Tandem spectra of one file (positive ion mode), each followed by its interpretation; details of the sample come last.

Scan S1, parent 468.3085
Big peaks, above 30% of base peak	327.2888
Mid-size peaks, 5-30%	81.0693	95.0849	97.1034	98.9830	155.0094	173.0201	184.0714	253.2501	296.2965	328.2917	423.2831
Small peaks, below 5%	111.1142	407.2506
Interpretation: Ion formula C22H47NO7P+; adduct and structure open. Likely class: Glycerophospholipids. (p = 1.00). Eluted at 7.3 min.
Peak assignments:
81.0693 = C6H9+
95.0849 = C7H11+
98.9830 = H4O4P+
155.0094 = C3H8O5P+
173.0201 = C3H10O6P+
327.2888 = C20H39O3+

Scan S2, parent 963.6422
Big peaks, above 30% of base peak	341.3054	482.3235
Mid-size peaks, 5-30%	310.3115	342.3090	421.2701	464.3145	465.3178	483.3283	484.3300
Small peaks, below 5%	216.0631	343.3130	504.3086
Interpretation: Ion formula C46H97N2O14P2+; adduct and structure open. Likely class: Glycerophospholipids. (p = 0.95). Eluted at 7.7 min.
Peak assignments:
464.3145 = C30H42NO3+

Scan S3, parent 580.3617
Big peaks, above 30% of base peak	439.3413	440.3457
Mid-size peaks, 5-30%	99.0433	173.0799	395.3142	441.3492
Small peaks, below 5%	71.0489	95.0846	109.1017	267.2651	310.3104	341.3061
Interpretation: Ion formula C28H55NO9P+; adduct and structure open. Likely class: Glycerophospholipids. (p = 0.98). Eluted at 8.0 min.
Peak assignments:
99.0433 = C5H7O2+
109.1017 = C8H13+
173.0799 = C8H13O4+
310.3104 = C20H40NO+
395.3142 = C24H43O4+
439.3413 = C26H47O5+

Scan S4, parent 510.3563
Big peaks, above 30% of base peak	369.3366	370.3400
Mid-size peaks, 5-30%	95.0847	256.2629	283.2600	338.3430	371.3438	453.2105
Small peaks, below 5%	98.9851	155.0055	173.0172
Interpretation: [M+H]+ of LPE 20:0, C25H52NO7P (rule-based lipid annotation). Eluted at 8.3 min.
Peak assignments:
95.0847 = C7H11+
256.2629 = C16H34NO+
369.3366 = C23H45O3+

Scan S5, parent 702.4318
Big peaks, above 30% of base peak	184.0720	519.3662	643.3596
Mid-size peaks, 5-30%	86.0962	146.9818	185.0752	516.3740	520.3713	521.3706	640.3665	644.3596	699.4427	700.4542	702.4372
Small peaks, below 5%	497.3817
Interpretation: Ion formula C34H66NNaO10P+; adduct and structure open. (p = 0.97). Eluted at 8.3 min.
Peak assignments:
86.0962 = C5H12N+
146.9818 = C2H5NaO4P+
519.3662 = C31H51O6+
702.4372 = C34H66NNaO10P+ precursor

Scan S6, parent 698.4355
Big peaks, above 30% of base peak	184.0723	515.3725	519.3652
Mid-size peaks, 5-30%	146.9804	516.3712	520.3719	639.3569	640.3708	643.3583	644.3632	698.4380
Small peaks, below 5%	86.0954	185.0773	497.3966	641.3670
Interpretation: Ion formula C35H66NNaO9P+; adduct and structure open. (p = 0.93). Eluted at 8.3 min.
Peak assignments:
86.0954 = C5H12N+
146.9804 = C2H5NaO4P+
515.3725 = C32H51O5+
698.4380 = C35H66NNaO9P+ precursor

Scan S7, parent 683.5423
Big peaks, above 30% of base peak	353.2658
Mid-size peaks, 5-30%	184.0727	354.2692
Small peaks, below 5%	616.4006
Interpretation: Ion formula C38H76NaO8+; adduct and structure open. (p = 0.95). Eluted at 8.5 min.
Peak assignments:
184.0727 = C9H12O4+•

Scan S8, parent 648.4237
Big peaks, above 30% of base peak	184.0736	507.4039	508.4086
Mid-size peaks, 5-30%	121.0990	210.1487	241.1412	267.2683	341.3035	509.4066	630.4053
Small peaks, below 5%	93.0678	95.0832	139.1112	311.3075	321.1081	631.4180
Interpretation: Ion formula C33H63NO9P+; adduct and structure open. Likely class: Glycerophospholipids. (p = 0.98). Eluted at 8.6 min.
Peak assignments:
184.0736 = C5H15NO4P+
210.1487 = C12H20NO2+
267.2683 = C18H35O+
341.3035 = C21H41O3+
507.4039 = C31H55O5+

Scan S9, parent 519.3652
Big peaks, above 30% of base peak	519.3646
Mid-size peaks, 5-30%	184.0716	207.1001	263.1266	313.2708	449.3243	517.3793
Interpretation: Not annotated. Eluted at 9.6 min.

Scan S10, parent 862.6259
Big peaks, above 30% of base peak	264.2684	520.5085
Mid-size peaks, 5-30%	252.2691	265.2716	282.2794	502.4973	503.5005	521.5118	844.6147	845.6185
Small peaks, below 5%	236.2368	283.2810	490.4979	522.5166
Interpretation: [M+H]+ of Hex2Cer 18:1;O2/16:0, C46H87NO13; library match, given at the level the spectrum supports. Compound class: dihexosylceramide. Eluted at 10.1 min.
Peak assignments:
264.2684 = C18H34N+
282.2794 = C18H36NO+
490.4979 = C33H64NO+
502.4973 = C34H64NO+
520.5085 = C34H66NO2+
844.6147 = C46H86NO12+ (loss of H2O)

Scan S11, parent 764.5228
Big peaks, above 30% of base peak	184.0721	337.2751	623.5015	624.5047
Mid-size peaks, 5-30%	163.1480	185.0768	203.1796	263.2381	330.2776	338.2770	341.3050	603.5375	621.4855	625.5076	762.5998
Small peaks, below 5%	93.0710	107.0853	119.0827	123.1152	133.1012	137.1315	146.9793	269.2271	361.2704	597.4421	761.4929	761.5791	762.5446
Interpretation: Ion formula C43H75NO8P+; adduct and structure open. Likely class: Glycerophospholipids. (p = 1.00). Eluted at 10.5 min.
Peak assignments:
107.0853 = C8H11+
133.1012 = C10H13+
137.1315 = C10H17+
163.1480 = C12H19+
184.0721 = C5H15NO4P+
203.1796 = C15H23+
330.2776 = C22H36NO+
337.2751 = C24H35N+•
341.3050 = C21H41O3+
597.4421 = C38H62O3P+
623.5015 = C41H67O4+

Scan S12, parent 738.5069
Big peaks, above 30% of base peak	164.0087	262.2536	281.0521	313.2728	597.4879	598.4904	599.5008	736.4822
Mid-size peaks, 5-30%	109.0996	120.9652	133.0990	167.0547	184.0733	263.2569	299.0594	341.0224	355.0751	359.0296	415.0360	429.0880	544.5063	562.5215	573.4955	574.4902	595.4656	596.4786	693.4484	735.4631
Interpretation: Formula only (level 4): ion C41H73NO8P+; adduct uncertain. Eluted at 10.5 min.
Peak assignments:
184.0733 = C5H15NO4P+
313.2728 = C19H37O3+
544.5063 = C36H66NO2+
595.4656 = C32H68O7P+
596.4786 = C35H67NO4P+
597.4879 = C39H65O4+
598.4904 = C39H66O4+•
599.5008 = C39H67O4+
693.4484 = C39H66O8P+ (loss of C2H7N)

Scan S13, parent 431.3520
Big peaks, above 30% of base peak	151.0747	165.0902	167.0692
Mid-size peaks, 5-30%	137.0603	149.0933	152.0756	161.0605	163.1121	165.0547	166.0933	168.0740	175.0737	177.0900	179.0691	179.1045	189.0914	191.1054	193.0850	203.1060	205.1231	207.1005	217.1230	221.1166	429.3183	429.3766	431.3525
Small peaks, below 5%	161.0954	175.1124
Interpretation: Tentative composition C28H47O3+. (p = 0.72). Eluted at 10.7 min.
Peak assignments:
151.0747 = C9H11O2+
161.0954 = C11H13O+
163.1121 = C11H15O+
165.0547 = C9H9O3+
165.0902 = C10H13O2+
167.0692 = C9H11O3+
177.0900 = C11H13O2+
179.0691 = C10H11O3+
191.1054 = C12H15O2+
193.0850 = C11H13O3+
203.1060 = C13H15O2+
207.1005 = C12H15O3+
221.1166 = C13H17O3+
431.3525 = C28H47O3+ precursor

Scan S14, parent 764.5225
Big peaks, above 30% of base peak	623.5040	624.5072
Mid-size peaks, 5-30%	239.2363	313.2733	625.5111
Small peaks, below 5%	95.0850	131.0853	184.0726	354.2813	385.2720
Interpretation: Fragments are those of a phosphatidylethanolamine. Mass fits PE 38:6, C43H74NO8P, as [M+H]+. Eluted at 10.9 min.
Peak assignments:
95.0850 = C7H11+
239.2363 = C16H31O+
313.2733 = C19H37O3+
623.5040 = C41H67O4+

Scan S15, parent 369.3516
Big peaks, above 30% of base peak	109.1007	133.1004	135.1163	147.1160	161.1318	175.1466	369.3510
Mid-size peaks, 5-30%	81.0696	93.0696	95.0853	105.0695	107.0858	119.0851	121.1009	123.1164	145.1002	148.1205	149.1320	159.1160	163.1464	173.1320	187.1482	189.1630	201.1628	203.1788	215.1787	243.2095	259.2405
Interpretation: Ion formula C27H45+; adduct and structure open. (p = 1.00). Eluted at 11.0 min.
Peak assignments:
81.0696 = C6H9+
93.0696 = C7H9+
95.0853 = C7H11+
105.0695 = C8H9+
107.0858 = C8H11+
109.1007 = C8H13+
119.0851 = C9H11+
121.1009 = C9H13+
123.1164 = C9H15+
133.1004 = C10H13+
135.1163 = C10H15+
145.1002 = C11H13+
147.1160 = C11H15+
149.1320 = C11H17+
159.1160 = C12H15+
161.1318 = C12H17+
173.1320 = C13H17+
175.1466 = C13H19+
187.1482 = C14H19+
189.1630 = C14H21+
201.1628 = C15H21+
203.1788 = C15H23+
215.1787 = C16H23+
243.2095 = C18H27+
259.2405 = C19H31+
369.3510 = C27H45+ precursor

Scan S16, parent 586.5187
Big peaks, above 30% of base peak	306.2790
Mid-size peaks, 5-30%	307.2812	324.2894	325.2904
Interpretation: Ion C38H68NO3+, likely [M+H]+ of C38H67NO3; structure open. (p = 0.94). Eluted at 11.4 min.
Possible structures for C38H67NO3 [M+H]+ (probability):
18% CCCCCC=CCC=CCCCCCCCC(=O)NCCOC(=O)CCCCCCCC=CCC=CCCCCC (in silico)
4% CCCCCC=CCC=CCCCCCCCC(=O)N(CCO)C(=O)CCCCCCCC=CCC=CCCCCC
78% none of these
Peak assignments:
306.2790 = C20H36NO+
324.2894 = C20H38NO2+

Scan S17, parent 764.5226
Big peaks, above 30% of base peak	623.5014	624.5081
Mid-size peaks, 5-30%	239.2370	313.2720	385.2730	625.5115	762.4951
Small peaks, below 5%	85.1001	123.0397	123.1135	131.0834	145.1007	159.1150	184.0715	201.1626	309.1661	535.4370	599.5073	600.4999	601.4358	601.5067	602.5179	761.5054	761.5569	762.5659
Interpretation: [M+H]+ of PE 38:6, C43H74NO8P (rule-based lipid annotation). Sum composition; the individual chains are not resolved. Eluted at 11.4 min.
Peak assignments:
145.1007 = C11H13+
239.2370 = C16H31O+
313.2720 = C19H37O3+
385.2730 = C25H37O3+
623.5014 = C41H67O4+
624.5081 = C37H71NO4P+

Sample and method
Source given for the study: food metagenome
Mass spectrometer: maXis
Preparation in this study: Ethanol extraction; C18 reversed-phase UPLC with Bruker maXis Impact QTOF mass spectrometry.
Material: food
Extract: ethanol
Method: C18 RP-UPLC, Bruker maXis Impact QTOF
Project: ONR - Human Diet - QTOF
